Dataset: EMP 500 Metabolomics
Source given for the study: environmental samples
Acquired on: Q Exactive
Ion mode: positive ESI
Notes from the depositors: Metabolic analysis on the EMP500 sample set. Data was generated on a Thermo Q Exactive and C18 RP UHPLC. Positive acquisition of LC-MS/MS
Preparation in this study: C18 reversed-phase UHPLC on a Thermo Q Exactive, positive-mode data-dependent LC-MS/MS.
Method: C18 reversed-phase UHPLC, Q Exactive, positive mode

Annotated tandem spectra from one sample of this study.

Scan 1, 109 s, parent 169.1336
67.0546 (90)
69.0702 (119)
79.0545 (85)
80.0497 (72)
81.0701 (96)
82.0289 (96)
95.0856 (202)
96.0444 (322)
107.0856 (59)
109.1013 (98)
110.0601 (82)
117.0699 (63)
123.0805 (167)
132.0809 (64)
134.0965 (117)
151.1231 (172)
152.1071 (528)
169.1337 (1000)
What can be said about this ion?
The ion is C9H17N2O+.
Peak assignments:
  169.1337 precursor
  152.1071 C9H14NO+ (loss of NH3)
  151.1231 C9H15N2+ (loss of H2O)
  134.0965 C9H12N+ (loss of H2O + NH3)
  123.0805 C8H11O+ (loss of CH6N2)
  110.0601 C6H8NO+ (loss of C3H9N)
  109.1013 C8H13+ (loss of CH4N2O)
  107.0856 C8H11+ (loss of CH6N2O)
  96.0444 C5H6NO+ (loss of C4H11N)
  95.0856 C7H11+ (loss of C2H6N2O)
  82.0289 C4H4NO+ (loss of C5H13N)
  81.0701 C6H9+ (loss of C3H8N2O)
  80.0497 C5H6N+ (loss of C4H11NO)
  79.0545 C6H7+ (loss of C3H10N2O)
  69.0702 C5H9+
  67.0546 C5H7+

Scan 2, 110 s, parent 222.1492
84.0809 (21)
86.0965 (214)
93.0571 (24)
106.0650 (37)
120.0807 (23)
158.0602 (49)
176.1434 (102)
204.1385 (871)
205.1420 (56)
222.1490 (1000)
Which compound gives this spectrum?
The ion is C13H20NO2+.
Peak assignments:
  222.1490 precursor
  204.1385 C13H18NO+ (loss of H2O)
  176.1434 C12H18N+ (loss of CH2O2)
  106.0650 C7H8N+
  86.0965 C5H12N+

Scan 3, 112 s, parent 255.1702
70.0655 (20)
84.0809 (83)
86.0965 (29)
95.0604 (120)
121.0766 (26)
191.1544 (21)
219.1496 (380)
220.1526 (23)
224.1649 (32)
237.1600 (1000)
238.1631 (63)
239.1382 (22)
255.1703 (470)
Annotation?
The ion is C13H23N2O3+.
Peak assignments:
  255.1703 precursor
  237.1600 C13H21N2O2+ (loss of H2O)
  219.1496 C13H19N2O+ (loss of 2 H2O)
  95.0604 C5H7N2+
  84.0809 C5H10N+

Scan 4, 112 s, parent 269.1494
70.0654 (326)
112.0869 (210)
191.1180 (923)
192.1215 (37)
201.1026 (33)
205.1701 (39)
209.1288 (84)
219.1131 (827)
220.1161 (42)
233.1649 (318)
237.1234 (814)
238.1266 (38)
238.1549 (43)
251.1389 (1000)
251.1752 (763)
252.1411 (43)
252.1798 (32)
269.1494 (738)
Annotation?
C13H21N2O4+; most likely C13H20N2O4 as [M+H]+. No structure assigned.
Peak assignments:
  269.1494 precursor
  251.1389 C13H19N2O3+ (loss of H2O)
  237.1234 C12H17N2O3+ (loss of CH4O)
  219.1131 C12H15N2O2+ (loss of CH6O2)
  209.1288 C11H17N2O2+ (loss of C2H4O2)
  191.1180 C11H15N2O+ (loss of C2H6O3)
  70.0654 C4H8N+

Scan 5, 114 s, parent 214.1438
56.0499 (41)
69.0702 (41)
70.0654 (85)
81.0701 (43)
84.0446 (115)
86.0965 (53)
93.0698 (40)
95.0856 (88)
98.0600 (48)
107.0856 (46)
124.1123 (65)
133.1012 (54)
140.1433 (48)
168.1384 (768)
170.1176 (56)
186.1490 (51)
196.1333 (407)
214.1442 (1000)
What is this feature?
The ion is C11H20NO3+.
Peak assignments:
  214.1442 precursor
  196.1333 C11H18NO2+ (loss of H2O)
  186.1490 C10H20NO2+ (loss of CO)
  170.1176 C9H16NO2+ (loss of C2H4O)
  168.1384 C10H18NO+ (loss of CH2O2)
  140.1433 C9H18N+ (loss of C2H2O3)
  133.1012 C10H13+ (loss of CH7NO3)
  124.1123 C8H14N+ (loss of C3H6O3)
  107.0856 C8H11+
  98.0600 C5H8NO+
  95.0856 C7H11+
  93.0698 C7H9+
  86.0965 C5H12N+
  84.0446 C4H6NO+
  81.0701 C6H9+
  70.0654 C4H8N+
  69.0702 C5H9+
  56.0499 C3H6N+
